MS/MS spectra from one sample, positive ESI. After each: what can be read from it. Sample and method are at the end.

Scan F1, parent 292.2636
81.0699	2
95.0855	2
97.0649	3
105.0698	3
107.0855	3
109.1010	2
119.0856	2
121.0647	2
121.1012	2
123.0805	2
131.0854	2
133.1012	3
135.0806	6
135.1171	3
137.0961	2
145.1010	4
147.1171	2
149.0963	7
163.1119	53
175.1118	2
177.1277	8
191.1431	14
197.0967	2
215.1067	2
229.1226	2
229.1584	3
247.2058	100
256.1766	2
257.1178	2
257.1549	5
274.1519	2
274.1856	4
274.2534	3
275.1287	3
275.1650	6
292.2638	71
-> Ion formula C19H34NO+; adduct and structure open. Class: Benzene and substituted derivatives. (p = 1.00). RT 9.0 min.
Fragment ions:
  292.2638 = precursor
  247.2058 = C17H27O+ (C2H7N lost)
  191.1431 = C13H19O+
  177.1277 = C12H17O+
  163.1119 = C11H15O+
  149.0963 = C10H13O+
  145.1010 = C11H13+
  135.0806 = C9H11O+

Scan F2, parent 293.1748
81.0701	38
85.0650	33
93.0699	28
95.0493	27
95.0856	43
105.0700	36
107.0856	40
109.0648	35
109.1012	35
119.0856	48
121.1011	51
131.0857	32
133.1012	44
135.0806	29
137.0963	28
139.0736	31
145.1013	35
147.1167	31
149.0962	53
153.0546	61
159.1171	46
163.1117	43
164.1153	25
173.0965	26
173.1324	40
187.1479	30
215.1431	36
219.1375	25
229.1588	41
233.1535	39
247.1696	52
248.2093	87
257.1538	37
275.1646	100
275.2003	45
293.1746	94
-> Ion formula C17H25O4+; adduct and structure open. (p = 1.00). RT 9.0 min.
Fragment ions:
  293.1746 = precursor
  275.1646 = C17H23O3+ (H2O lost)
  257.1538 = C17H21O2+ (2 H2O lost)
  247.1696 = C16H23O2+ (CH2O2 lost)
  233.1535 = C15H21O2+ (C2H4O2 lost)
  229.1588 = C16H21O+ (CH2O2 + H2O lost)
  219.1375 = C14H19O2+ (C3H6O2 lost)
  215.1431 = C15H19O+ (C2H6O3 lost)
  187.1479 = C14H19+
  173.1324 = C13H17+
  173.0965 = C12H13O+
  163.1117 = C11H15O+
  159.1171 = C12H15+
  153.0546 = C8H9O3+
  149.0962 = C10H13O+
  147.1167 = C11H15+
  145.1013 = C11H13+
  137.0963 = C9H13O+
  135.0806 = C9H11O+
  133.1012 = C10H13+
  131.0857 = C10H11+
  121.1011 = C9H13+
  119.0856 = C9H11+
  109.1012 = C8H13+
  109.0648 = C7H9O+
  107.0856 = C8H11+
  105.0700 = C8H9+
  95.0856 = C7H11+
  95.0493 = C6H7O+
  93.0699 = C7H9+
  85.0650 = C5H9O+
  81.0701 = C6H9+

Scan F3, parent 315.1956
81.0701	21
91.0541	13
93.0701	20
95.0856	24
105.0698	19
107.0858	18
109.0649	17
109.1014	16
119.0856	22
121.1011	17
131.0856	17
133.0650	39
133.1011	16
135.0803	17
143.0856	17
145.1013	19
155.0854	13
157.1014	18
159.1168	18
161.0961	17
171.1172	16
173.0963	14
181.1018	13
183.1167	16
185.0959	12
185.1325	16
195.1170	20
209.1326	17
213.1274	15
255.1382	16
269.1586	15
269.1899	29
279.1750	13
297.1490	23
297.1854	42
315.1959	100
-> Ion formula C20H27O3+; adduct and structure open. (p = 1.00). RT 9.0 min.
Fragment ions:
  315.1959 = precursor
  297.1854 = C20H25O2+ (H2O lost)
  279.1750 = C20H23O+ (2 H2O lost)
  269.1899 = C19H25O+ (CH2O2 lost)
  255.1382 = C17H19O2+ (C3H8O lost)
  213.1274 = C15H17O+
  209.1326 = C16H17+
  195.1170 = C15H15+
  185.1325 = C14H17+
  185.0959 = C13H13O+
  183.1167 = C14H15+
  181.1018 = C14H13+
  173.0963 = C12H13O+
  171.1172 = C13H15+
  161.0961 = C11H13O+
  159.1168 = C12H15+
  157.1014 = C12H13+
  155.0854 = C12H11+
  145.1013 = C11H13+
  143.0856 = C11H11+
  135.0803 = C9H11O+
  133.1011 = C10H13+
  133.0650 = C9H9O+
  131.0856 = C10H11+
  121.1011 = C9H13+
  119.0856 = C9H11+
  109.1014 = C8H13+
  109.0649 = C7H9O+
  107.0858 = C8H11+
  105.0698 = C8H9+
  95.0856 = C7H11+
  93.0701 = C7H9+
  91.0541 = C7H7+
  81.0701 = C6H9+

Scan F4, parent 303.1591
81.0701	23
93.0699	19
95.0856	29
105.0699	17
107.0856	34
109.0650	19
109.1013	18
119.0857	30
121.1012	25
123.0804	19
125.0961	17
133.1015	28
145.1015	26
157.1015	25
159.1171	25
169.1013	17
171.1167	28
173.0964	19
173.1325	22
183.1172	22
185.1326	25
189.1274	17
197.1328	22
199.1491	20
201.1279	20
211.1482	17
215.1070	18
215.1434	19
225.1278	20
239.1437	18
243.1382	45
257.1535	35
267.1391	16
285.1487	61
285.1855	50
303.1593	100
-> Ion formula C18H23O4+; adduct and structure open. (p = 1.00). RT 9.0 min.
Fragment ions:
  303.1593 = precursor
  285.1487 = C18H21O3+ (H2O lost)
  267.1391 = C18H19O2+ (2 H2O lost)
  257.1535 = C17H21O2+ (CH2O2 lost)
  243.1382 = C16H19O2+ (C2H4O2 lost)
  239.1437 = C17H19O+ (CH2O2 + H2O lost)
  225.1278 = C16H17O+ (C2H6O3 lost)
  215.1434 = C15H19O+ (C3H4O3 lost)
  215.1070 = C14H15O2+ (C4H8O2 lost)
  211.1482 = C16H19+ (C2H4O4 lost)
  201.1279 = C14H17O+
  199.1491 = C15H19+
  197.1328 = C15H17+
  189.1274 = C13H17O+
  185.1326 = C14H17+
  183.1172 = C14H15+
  173.1325 = C13H17+
  173.0964 = C12H13O+
  171.1167 = C13H15+
  169.1013 = C13H13+
  159.1171 = C12H15+
  157.1015 = C12H13+
  145.1015 = C11H13+
  133.1015 = C10H13+
  125.0961 = C8H13O+
  123.0804 = C8H11O+
  121.1012 = C9H13+
  119.0857 = C9H11+
  109.1013 = C8H13+
  109.0650 = C7H9O+
  107.0856 = C8H11+
  105.0699 = C8H9+
  95.0856 = C7H11+
  93.0699 = C7H9+
  81.0701 = C6H9+

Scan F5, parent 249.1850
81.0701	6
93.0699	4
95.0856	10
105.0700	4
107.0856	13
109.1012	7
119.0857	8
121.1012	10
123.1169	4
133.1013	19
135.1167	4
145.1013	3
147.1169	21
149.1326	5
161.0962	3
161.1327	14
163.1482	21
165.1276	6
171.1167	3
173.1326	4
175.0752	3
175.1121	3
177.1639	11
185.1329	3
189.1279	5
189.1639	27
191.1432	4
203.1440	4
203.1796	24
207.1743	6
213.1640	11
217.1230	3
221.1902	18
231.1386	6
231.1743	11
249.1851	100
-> Ion formula C16H25O2+; adduct and structure open. (p = 1.00). RT 9.1 min.
Fragment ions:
  249.1851 = precursor
  231.1743 = C16H23O+ (H2O lost)
  221.1902 = C15H25O+ (CO lost)
  213.1640 = C16H21+ (2 H2O lost)
  207.1743 = C14H23O+ (C2H2O lost)
  203.1796 = C15H23+ (CH2O2 lost)
  203.1440 = C14H19O+ (C2H6O lost)
  191.1432 = C13H19O+ (C3H6O lost)
  189.1639 = C14H21+ (C2H4O2 lost)
  189.1279 = C13H17O+ (C3H8O lost)
  185.1329 = C14H17+ (C2H8O2 lost)
  177.1639 = C13H21+ (C3H4O2 lost)
  175.1121 = C12H15O+ (C4H10O lost)
  173.1326 = C13H17+ (C3H8O2 lost)
  171.1167 = C13H15+ (C3H10O2 lost)
  165.1276 = C11H17O+ (C5H8O lost)
  163.1482 = C12H19+ (C4H6O2 lost)
  161.1327 = C12H17+ (C4H8O2 lost)
  161.0962 = C11H13O+ (C5H12O lost)
  149.1326 = C11H17+
  147.1169 = C11H15+
  145.1013 = C11H13+
  135.1167 = C10H15+
  133.1013 = C10H13+
  123.1169 = C9H15+
  121.1012 = C9H13+
  119.0857 = C9H11+
  109.1012 = C8H13+
  107.0856 = C8H11+
  105.0700 = C8H9+
  95.0856 = C7H11+
  93.0699 = C7H9+
  81.0701 = C6H9+

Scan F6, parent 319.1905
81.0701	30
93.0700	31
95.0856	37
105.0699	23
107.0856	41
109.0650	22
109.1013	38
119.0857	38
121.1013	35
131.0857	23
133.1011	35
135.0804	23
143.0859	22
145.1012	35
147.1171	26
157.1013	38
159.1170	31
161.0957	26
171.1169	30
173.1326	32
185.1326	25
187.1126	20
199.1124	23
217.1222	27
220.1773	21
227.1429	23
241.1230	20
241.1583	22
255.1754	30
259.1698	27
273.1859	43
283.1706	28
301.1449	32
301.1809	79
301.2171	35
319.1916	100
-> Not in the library, but it fragments like parthenolide (C=C1C(=O)OC2C1CCC(C)=CCCC1(C)OC21) offset by +70.0419 = +C4H6O. Ion C19H27O4+, neutral C19H26O4. Treat the relationship as a lead only. RT 9.1 min.
Fragment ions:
  319.1916 = precursor
  301.1809 = C19H25O3+ (H2O lost)
  273.1859 = C18H25O2+ (CH2O2 lost)
  259.1698 = C17H23O2+ (C2H4O2 lost)
  255.1754 = C18H23O+ (CH2O2 + H2O lost)
  241.1583 = C17H21O+ (C2H6O3 lost)
  241.1230 = C16H17O2+ (C3H10O2 lost)
  227.1429 = C16H19O+ (C3H8O3 lost)
  217.1222 = C14H17O2+
  199.1124 = C14H15O+
  187.1126 = C13H15O+
  185.1326 = C14H17+
  171.1169 = C13H15+
  161.0957 = C11H13O+
  159.1170 = C12H15+
  157.1013 = C12H13+
  147.1171 = C11H15+
  145.1012 = C11H13+
  143.0859 = C11H11+
  133.1011 = C10H13+
  131.0857 = C10H11+
  121.1013 = C9H13+
  119.0857 = C9H11+
  109.1013 = C8H13+
  109.0650 = C7H9O+
  107.0856 = C8H11+
  105.0699 = C8H9+
  95.0856 = C7H11+
  93.0700 = C7H9+
  81.0701 = C6H9+

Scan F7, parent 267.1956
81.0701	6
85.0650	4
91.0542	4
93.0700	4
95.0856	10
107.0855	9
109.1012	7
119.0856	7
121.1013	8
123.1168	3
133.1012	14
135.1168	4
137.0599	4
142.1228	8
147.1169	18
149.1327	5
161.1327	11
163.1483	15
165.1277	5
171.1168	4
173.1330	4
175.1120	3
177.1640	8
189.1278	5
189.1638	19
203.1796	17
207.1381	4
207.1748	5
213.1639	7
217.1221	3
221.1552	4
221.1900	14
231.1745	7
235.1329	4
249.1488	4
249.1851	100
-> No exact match. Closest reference: 12,15-dihydroxy-7-methyl-8-oxabicyclo[11.3.0]hexadeca-2,10-dien-9-one, CC1CCCC=CC2CC(O)CC2C(O)C=CC(=O)O1 ([M+H-H2O]+ 263.1642), shifted by +4.0313 (+H4). That gives C16H27O3+. Treat the relationship as a lead only. RT 9.1 min.
Fragment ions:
  249.1851 = C16H25O2+ (H2O lost)
  231.1745 = C16H23O+ (2 H2O lost)
  221.1900 = C15H25O+ (CH2O2 lost)
  213.1639 = C16H21+ (3 H2O lost)
  207.1748 = C14H23O+ (C2H4O2 lost)
  203.1796 = C15H23+ (CH2O2 + H2O lost)
  189.1638 = C14H21+ (C2H6O3 lost)
  177.1640 = C13H21+ (C3H6O3 lost)
  173.1330 = C13H17+ (C3H10O3 lost)
  171.1168 = C13H15+ (C3H12O3 lost)
  163.1483 = C12H19+
  161.1327 = C12H17+
  149.1327 = C11H17+
  147.1169 = C11H15+
  135.1168 = C10H15+
  133.1012 = C10H13+
  123.1168 = C9H15+
  121.1013 = C9H13+
  119.0856 = C9H11+
  109.1012 = C8H13+
  107.0855 = C8H11+
  95.0856 = C7H11+
  93.0700 = C7H9+
  91.0542 = C7H7+
  81.0701 = C6H9+

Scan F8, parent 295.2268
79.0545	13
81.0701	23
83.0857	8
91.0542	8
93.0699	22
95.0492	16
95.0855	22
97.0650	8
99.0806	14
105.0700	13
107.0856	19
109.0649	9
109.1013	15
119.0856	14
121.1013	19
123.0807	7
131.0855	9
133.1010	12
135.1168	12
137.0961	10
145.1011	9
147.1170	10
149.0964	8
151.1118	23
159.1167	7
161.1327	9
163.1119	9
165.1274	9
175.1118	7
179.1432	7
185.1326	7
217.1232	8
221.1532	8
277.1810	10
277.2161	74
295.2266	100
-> Ion formula C18H31O3+; adduct and structure open. Class: Fatty Acyls. (p = 1.00). RT 9.1 min.
Fragment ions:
  295.2266 = precursor
  277.2161 = C18H29O2+ (H2O lost)
  221.1532 = C14H21O2+ (C4H10O lost)
  179.1432 = C12H19O+
  165.1274 = C11H17O+
  163.1119 = C11H15O+
  161.1327 = C12H17+
  159.1167 = C12H15+
  151.1118 = C10H15O+
  149.0964 = C10H13O+
  147.1170 = C11H15+
  145.1011 = C11H13+
  137.0961 = C9H13O+
  135.1168 = C10H15+
  133.1010 = C10H13+
  131.0855 = C10H11+
  123.0807 = C8H11O+
  121.1013 = C9H13+
  119.0856 = C9H11+
  109.1013 = C8H13+
  109.0649 = C7H9O+
  107.0856 = C8H11+
  105.0700 = C8H9+
  99.0806 = C6H11O+
  97.0650 = C6H9O+
  95.0855 = C7H11+
  95.0492 = C6H7O+
  93.0699 = C7H9+
  91.0542 = C7H7+
  83.0857 = C6H11+
  81.0701 = C6H9+
  79.0545 = C6H7+

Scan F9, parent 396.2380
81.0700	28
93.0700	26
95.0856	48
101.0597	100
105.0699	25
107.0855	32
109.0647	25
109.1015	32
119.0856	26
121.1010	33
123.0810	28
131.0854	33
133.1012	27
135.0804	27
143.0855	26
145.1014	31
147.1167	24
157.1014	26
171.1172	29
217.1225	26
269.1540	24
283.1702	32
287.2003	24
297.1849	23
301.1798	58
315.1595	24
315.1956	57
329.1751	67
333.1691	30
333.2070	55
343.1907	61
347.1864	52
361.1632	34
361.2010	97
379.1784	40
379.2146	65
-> C21H34NO6+; most likely C21H30O6 as [M+NH4]+. No structure assigned. (p = 0.95). RT 9.1 min.
Fragment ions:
  361.2010 = C21H29O5+ (H2O + NH3 lost)
  347.1864 = C20H27O5+ (CH7NO lost)
  343.1907 = C21H27O4+ (2 H2O + NH3 lost)
  333.2070 = C20H29O4+ (CH5NO2 lost)
  333.1691 = C19H25O5+ (C2H9NO lost)
  329.1751 = C20H25O4+ (CH9NO2 lost)
  315.1956 = C20H27O3+ (CH7NO3 lost)
  315.1595 = C19H23O4+ (C2H11NO2 lost)
  301.1798 = C19H25O3+ (C2H9NO3 lost)
  297.1849 = C20H25O2+ (CH9NO4 lost)
  287.2003 = C19H27O2+
  283.1702 = C19H23O2+
  269.1540 = C18H21O2+
  217.1225 = C14H17O2+
  171.1172 = C13H15+
  157.1014 = C12H13+
  147.1167 = C11H15+
  145.1014 = C11H13+
  143.0855 = C11H11+
  135.0804 = C9H11O+
  133.1012 = C10H13+
  131.0854 = C10H11+
  123.0810 = C8H11O+
  121.1010 = C9H13+
  119.0856 = C9H11+
  109.1015 = C8H13+
  109.0647 = C7H9O+
  107.0855 = C8H11+
  105.0699 = C8H9+
  101.0597 = C5H9O2+
  95.0856 = C7H11+
  93.0700 = C7H9+
  81.0700 = C6H9+

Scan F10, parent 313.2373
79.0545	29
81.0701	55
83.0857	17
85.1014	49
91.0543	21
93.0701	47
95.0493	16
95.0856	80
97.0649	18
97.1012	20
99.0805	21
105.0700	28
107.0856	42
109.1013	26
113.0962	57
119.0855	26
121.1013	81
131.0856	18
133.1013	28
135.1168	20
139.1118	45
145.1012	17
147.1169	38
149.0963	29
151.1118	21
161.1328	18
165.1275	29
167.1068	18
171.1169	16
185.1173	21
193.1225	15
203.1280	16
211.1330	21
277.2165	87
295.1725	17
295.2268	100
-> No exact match. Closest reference: FA 18:2;O3 ([M+H-H2O]+ 311.2217), shifted by +2.0157 (+H2). Ion formula C18H33O4+. Treat the relationship as a lead only. RT 9.2 min.
Fragment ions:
  295.2268 = C18H31O3+ (H2O lost)
  277.2165 = C18H29O2+ (2 H2O lost)
  171.1169 = C13H15+
  165.1275 = C11H17O+
  161.1328 = C12H17+
  151.1118 = C10H15O+
  149.0963 = C10H13O+
  147.1169 = C11H15+
  145.1012 = C11H13+
  139.1118 = C9H15O+
  135.1168 = C10H15+
  133.1013 = C10H13+
  131.0856 = C10H11+
  121.1013 = C9H13+
  119.0855 = C9H11+
  113.0962 = C7H13O+
  109.1013 = C8H13+
  107.0856 = C8H11+
  105.0700 = C8H9+
  99.0805 = C6H11O+
  97.1012 = C7H13+
  97.0649 = C6H9O+
  95.0856 = C7H11+
  95.0493 = C6H7O+
  93.0701 = C7H9+
  91.0543 = C7H7+
  85.1014 = C6H13+
  83.0857 = C6H11+
  81.0701 = C6H9+
  79.0545 = C6H7+

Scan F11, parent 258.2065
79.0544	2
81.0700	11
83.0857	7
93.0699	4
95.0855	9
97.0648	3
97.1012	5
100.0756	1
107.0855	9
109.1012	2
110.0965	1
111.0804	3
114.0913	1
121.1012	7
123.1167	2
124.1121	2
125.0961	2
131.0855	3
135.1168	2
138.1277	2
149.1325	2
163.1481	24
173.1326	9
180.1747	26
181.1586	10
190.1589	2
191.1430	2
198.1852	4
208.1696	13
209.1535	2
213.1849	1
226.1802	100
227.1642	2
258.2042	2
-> Ion formula C14H28NO3+; adduct and structure open. Class: Fatty Acyls. (p = 1.00). RT 9.2 min.
Fragment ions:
  258.2042 = precursor
  226.1802 = C13H24NO2+ (CH4O lost)
  208.1696 = C13H22NO+ (CH6O2 lost)
  181.1586 = C12H21O+ (C2H7NO2 lost)
  180.1747 = C12H22N+ (C2H6O3 lost)
  173.1326 = C13H17+ (CH11NO3 lost)
  163.1481 = C12H19+ (C2H9NO3 lost)
  121.1012 = C9H13+
  107.0855 = C8H11+
  97.1012 = C7H13+
  95.0855 = C7H11+
  93.0699 = C7H9+
  83.0857 = C6H11+
  81.0700 = C6H9+

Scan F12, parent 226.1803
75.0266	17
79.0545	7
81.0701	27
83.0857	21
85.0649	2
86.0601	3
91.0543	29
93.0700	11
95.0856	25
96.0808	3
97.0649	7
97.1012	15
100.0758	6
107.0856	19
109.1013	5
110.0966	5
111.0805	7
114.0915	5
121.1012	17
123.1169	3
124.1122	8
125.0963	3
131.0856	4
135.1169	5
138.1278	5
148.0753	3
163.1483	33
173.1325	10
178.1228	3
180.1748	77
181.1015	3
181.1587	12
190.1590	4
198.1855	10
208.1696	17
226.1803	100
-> Level 3: related to the [M+H-H2O]+ ion of Brassylic acid, O=C(O)CCCCCCCCCCCC(=O)O, with +HN -O (-0.9840 Da). That gives C13H24NO2+. The formula is firmer than the structure. Possibly an in-source product of F11. RT 9.2 min.
Fragment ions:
  226.1803 = precursor
  208.1696 = C13H22NO+ (H2O lost)
  190.1590 = C13H20N+ (2 H2O lost)
  181.1587 = C12H21O+ (CH3NO lost)
  180.1748 = C12H22N+ (CH2O2 lost)
  173.1325 = C13H17+ (2 H2O + NH3 lost)
  163.1483 = C12H19+ (CH5NO2 lost)
  138.1278 = C9H16N+ (C4H8O2 lost)
  135.1169 = C10H15+ (C3H9NO2 lost)
  131.0856 = C10H11+ (C3H13NO2 lost)
  125.0963 = C8H13O+
  124.1122 = C8H14N+
  123.1169 = C9H15+
  121.1012 = C9H13+
  114.0915 = C6H12NO+
  111.0805 = C7H11O+
  110.0966 = C7H12N+
  109.1013 = C8H13+
  107.0856 = C8H11+
  100.0758 = C5H10NO+
  97.1012 = C7H13+
  97.0649 = C6H9O+
  96.0808 = C6H10N+
  95.0856 = C7H11+
  93.0700 = C7H9+
  91.0543 = C7H7+
  85.0649 = C5H9O+
  83.0857 = C6H11+
  81.0701 = C6H9+
  79.0545 = C6H7+

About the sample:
Source given for the study: environmental samples
Mass spectrometer: Q Exactive
Study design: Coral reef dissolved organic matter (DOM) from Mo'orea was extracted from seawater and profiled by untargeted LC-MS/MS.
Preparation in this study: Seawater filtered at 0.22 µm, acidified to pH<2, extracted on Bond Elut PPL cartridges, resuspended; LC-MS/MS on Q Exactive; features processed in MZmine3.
Setting: coral reef, Mo'orea
Method: Q Exactive LC-MS/MS, PPL extract
Material: seawater DOM (PPL extract)
Title: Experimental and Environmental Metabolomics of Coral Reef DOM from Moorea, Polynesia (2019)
